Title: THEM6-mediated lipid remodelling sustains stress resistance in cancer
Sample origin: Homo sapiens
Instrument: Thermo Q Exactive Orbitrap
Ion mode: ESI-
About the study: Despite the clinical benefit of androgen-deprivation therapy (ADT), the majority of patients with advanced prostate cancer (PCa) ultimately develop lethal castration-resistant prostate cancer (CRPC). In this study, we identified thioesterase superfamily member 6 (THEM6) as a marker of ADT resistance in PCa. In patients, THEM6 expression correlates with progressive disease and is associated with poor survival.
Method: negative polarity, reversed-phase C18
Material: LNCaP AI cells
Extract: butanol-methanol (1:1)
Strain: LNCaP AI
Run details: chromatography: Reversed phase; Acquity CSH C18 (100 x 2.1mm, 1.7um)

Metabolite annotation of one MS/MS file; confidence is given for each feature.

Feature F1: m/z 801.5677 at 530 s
245.9522,0.104
281.2479,0.752 "C18H33O2-"
283.2632,0.189 "C18H35O2-"
307.2646,1.000 "C20H35O2-"
309.2787,0.882 "C20H37O2-"
376.7968,0.115
561.8692,0.142
678.9133,0.120
696.3763,0.120
801.5676,0.516 "C44H82O10P- precursor"
Identity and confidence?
Ion C44H82O10P-, likely [M-H]- of C44H83O10P; structure open.

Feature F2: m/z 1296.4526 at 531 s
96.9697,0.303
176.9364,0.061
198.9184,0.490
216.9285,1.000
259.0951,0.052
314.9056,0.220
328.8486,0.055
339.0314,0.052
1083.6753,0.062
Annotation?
Not annotated.

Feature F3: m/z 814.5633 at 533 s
78.9587,0.233 "O3P-"
96.9696,0.059 "H2O4P-"
140.0117,0.032
152.9959,0.475 "C3H6O5P-"
196.0381,0.022
253.2175,0.040 "C16H29O2-"
255.2331,0.390 "C16H31O2-"
281.2487,1.000 "C18H33O2-"
282.2523,0.041
283.2644,0.845 "C18H35O2-"
284.2677,0.030
307.2645,0.305 "C20H35O2-"
309.2804,0.083 "C20H37O2-"
337.3117,0.091 "C22H41O2-"
419.2571,0.253 "C21H40O6P-"
437.2674,0.114 "C21H42O7P-"
443.2567,0.049 "C23H40O6P-"
445.2707,0.021
452.2793,0.031
473.3050,0.026
716.5259,0.227 "C39H75NO8P- (loss of C5H6O2)"
727.5308,0.278 "C41H76O8P- (loss of C3H5NO2)"
728.5385,0.022
814.5624,0.039 "C44H81NO10P- precursor"
What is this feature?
phosphatidylserine; PS 18:0_20:2; C44H82NO10P; [M-H]-. Double-bond positions are not determined.

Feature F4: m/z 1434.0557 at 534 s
131.0840,0.022
243.0728,0.026
255.2334,0.378 "C16H31O2-"
281.2487,1.000 "C18H33O2-"
428.5010,0.027
450.0770,0.031
452.2775,0.044 "C21H43NO7P-"
716.5239,0.481
789.1662,0.028
796.2373,0.026
952.7136,0.031
1302.0896,0.031
What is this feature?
Ion formula C78H151N2O16P2-; adduct and structure open. This ion alone may not settle the call.

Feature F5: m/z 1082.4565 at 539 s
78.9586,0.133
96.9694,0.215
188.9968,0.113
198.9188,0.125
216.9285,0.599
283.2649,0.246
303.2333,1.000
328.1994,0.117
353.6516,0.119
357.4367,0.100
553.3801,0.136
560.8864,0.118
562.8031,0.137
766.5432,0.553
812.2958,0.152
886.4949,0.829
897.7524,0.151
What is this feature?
Not annotated.

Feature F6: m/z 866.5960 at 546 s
64.0685,0.029
78.9588,0.441 "O3P-"
96.9696,0.639 "H2O4P-"
97.0035,0.037
147.9455,0.033
152.9960,0.459 "C3H6O5P-"
207.8879,0.042
225.0805,0.037
279.2325,0.046 "C18H31O2-"
281.2491,1.000 "C18H33O2-"
305.2477,0.171 "C20H33O2-"
307.2647,0.905 "C20H35O2-"
308.2691,0.044
335.2943,0.167 "C22H39O2-"
337.3131,0.375 "C22H41O2-"
361.3117,0.336 "C24H41O2-"
363.3272,0.054 "C24H43O2-"
417.2412,0.044 "C21H38O6P-"
471.2803,0.059
473.3023,0.066 "C25H46O6P-"
497.3065,0.080 "C27H46O6P-"
504.4734,0.039
768.5525,0.323 "C43H79NO8P- (loss of C5H6O2)"
779.5601,0.254 "C45H80O8P- (loss of C3H5NO2)"
866.5969,0.052 "C48H85NO10P- precursor"
Best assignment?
Fragments are those of a phosphatidylserine. Mass fits PS 42:4, C48H86NO10P, as [M-H]-.

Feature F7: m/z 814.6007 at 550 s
78.9587,0.044 "O3P-"
115.0708,0.021
152.9957,0.121 "C3H6O5P-"
253.2185,0.175 "C16H29O2-"
255.2336,0.038
281.2489,1.000 "C18H33O2-"
283.2640,0.242 "C18H35O2-"
284.9413,0.025
305.2487,0.120 "C20H33O2-"
307.2642,0.051 "C20H35O2-"
311.2943,0.039
419.2554,0.041 "C21H40O6P-"
472.3178,0.033
490.3299,0.036
500.1743,0.031
665.5636,0.032
716.5225,0.051 "C39H75NO8P- (loss of C6H10O)"
720.1362,0.027
727.5297,0.133 "C41H76O8P- (loss of C4H9NO)"
754.5766,0.187 "C43H81NO7P- (loss of C2H4O2)"
What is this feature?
Ion C45H85NO9P-, likely [M+HCOO]- of C44H84NO7P; structure open.

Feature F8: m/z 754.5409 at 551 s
147.8140,0.046
242.1876,0.041
255.7795,0.040
269.2484,0.401 "C17H33O2-"
283.2648,0.356 "C18H35O2-"
287.9462,0.043
291.2336,0.829 "C19H31O2-"
305.2486,1.000 "C20H33O2-"
306.2535,0.086
311.7350,0.042
332.8300,0.046
389.4146,0.041 "C28H53-"
448.7040,0.052
534.7125,0.042
754.5396,0.185 "C42H77NO8P- precursor"
What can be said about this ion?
Ion C42H77NO8P-, likely [M-H]- of C42H78NO8P; structure open.

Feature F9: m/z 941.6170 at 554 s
78.9588,0.525 "O3P-"
82.9862,0.069
85.0460,0.062
85.9412,0.064
96.9697,1.000 "H2O4P-"
146.0921,0.070
154.0263,0.078
176.9365,0.178
186.0517,0.084
241.0115,0.450 "C6H10O8P-"
283.2639,0.513 "C18H35O2-"
305.2495,0.172 "C20H33O2-"
359.2946,0.476 "C24H39O2-"
425.0297,0.082
941.6178,0.645 "C51H90O13P- precursor"
Which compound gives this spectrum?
[M-H]- of PI 18:0_24:4, C51H91O13P (rule-based lipid annotation).

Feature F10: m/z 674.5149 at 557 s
140.0117,0.035
227.2020,0.193 "C14H27O2-"
255.2332,1.000 "C16H31O2-"
256.2359,0.039
436.2850,0.084 "C21H43NO6P-"
674.5131,0.083 "C37H73NO7P- precursor"
Identity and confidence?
Ion formula C37H73NO7P-; adduct and structure open.

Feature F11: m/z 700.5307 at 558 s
140.0120,0.040
255.2332,0.874 "C16H31O2-"
281.2489,1.000 "C18H33O2-"
282.2517,0.039
418.2713,0.036
436.2843,0.079 "C21H43NO6P-"
462.2975,0.063 "C23H45NO6P-"
700.5300,0.138 "C39H75NO7P- precursor"
What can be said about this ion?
Ion formula C39H75NO7P-; adduct and structure open.

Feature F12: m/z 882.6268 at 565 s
79.9687,0.043
91.0068,0.043
102.9145,0.041
254.2575,0.045
255.1256,0.048
305.2493,1.000 "C20H33O2-"
309.2787,0.467 "C20H37O2-"
331.2639,0.210 "C22H35O2-"
347.9938,0.044
507.9804,0.069
526.3534,0.046 "C25H53NO8P-"
591.7729,0.051
632.2833,0.058
822.6050,0.213 "C47H85NO8P- (loss of C2H4O2)"
Which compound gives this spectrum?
Level 3: PC 20:1_20:3 | C48H88NO8P | [M+HCOO]-. Chain lengths come from the fragments; sn-positions and double-bond positions are open.

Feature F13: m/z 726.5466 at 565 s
281.2489,1.000 "C18H33O2-"
282.2523,0.041
444.2887,0.034
462.2994,0.065 "C23H45NO6P-"
726.5469,0.078 "C41H77NO7P- precursor"
Annotation?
Ion formula C41H77NO7P-; adduct and structure open. Class: Glycerophospholipids.

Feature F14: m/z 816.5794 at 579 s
78.9588,0.370 "O3P-"
89.9333,0.025
96.9695,0.036
100.8707,0.025
152.9959,0.646 "C3H6O5P-"
237.0212,0.029
253.2177,0.039
281.2491,0.369 "C18H33O2-"
283.2635,0.179 "C18H35O2-"
309.2821,0.046
311.2960,1.000 "C20H39O2-"
339.3265,0.185 "C22H43O2-"
417.2426,0.103
419.2586,0.045
447.2884,0.353 "C23H44O6P-"
465.2986,0.135 "C23H46O7P-"
475.3194,0.033
729.5468,0.450
779.3168,0.027
816.5782,0.036 "C44H83NO10P- precursor"
Which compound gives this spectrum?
Fragments are those of a phosphatidylserine. Mass fits PS 18:1_20:0, C44H84NO10P, as [M-H]-. Double-bond positions are not determined.

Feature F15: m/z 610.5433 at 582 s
130.1299,0.157
216.9080,0.172
301.0519,0.159
308.2956,0.309 "C20H38NO-"
322.6693,0.176
403.9977,0.155
442.1078,0.172
564.5356,1.000 "C36H70NO3- (loss of CH2O2)"
What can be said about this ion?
Ion formula C37H72NO5-; adduct and structure open.

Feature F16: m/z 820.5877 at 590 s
140.0118,0.039
157.9380,0.039
259.2425,0.044 "C19H31-"
303.2334,1.000 "C20H31O2-"
305.2477,0.080 "C20H33O2-"
333.2805,0.154 "C22H37O2-"
337.3116,0.490 "C22H41O2-"
534.3539,0.067
541.4472,0.033
696.2997,0.053
820.5850,0.073 "C47H83NO8P- precursor"
Which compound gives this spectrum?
Fragments are those of a phosphatidylethanolamine. Mass fits PE 20:4_22:1, C47H84NO8P, as [M-H]-. Chain lengths come from the fragments; sn-positions and double-bond positions are open.

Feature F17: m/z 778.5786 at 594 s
140.0120,0.022
333.2803,1.000 "C22H37O2-"
334.2824,0.025
444.2887,0.068 "C23H43NO5P-"
462.3007,0.096 "C23H45NO6P-"
778.5757,0.096 "C45H81NO7P- precursor"
Best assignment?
Ion C45H81NO7P-, likely [M-H]- of C45H82NO7P; structure open. Class: Glycerophospholipids.

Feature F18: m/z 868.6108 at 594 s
78.9587,0.058 "O3P-"
96.9695,0.038
152.9960,0.080 "C3H6O5P-"
196.0381,0.034
279.2337,0.051 "C18H31O2-"
281.2488,1.000 "C18H33O2-"
282.2522,0.039
307.2645,0.079 "C20H35O2-"
309.2803,0.453 "C20H37O2-"
337.3108,0.039
365.3430,0.135 "C24H45O2-"
501.3346,0.042 "C27H50O6P-"
506.3235,0.032
770.5746,0.264 "C43H81NO8P- (loss of C5H6O2)"
781.5820,0.055
What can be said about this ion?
[M-H]- of PS 42:3, C48H88NO10P.
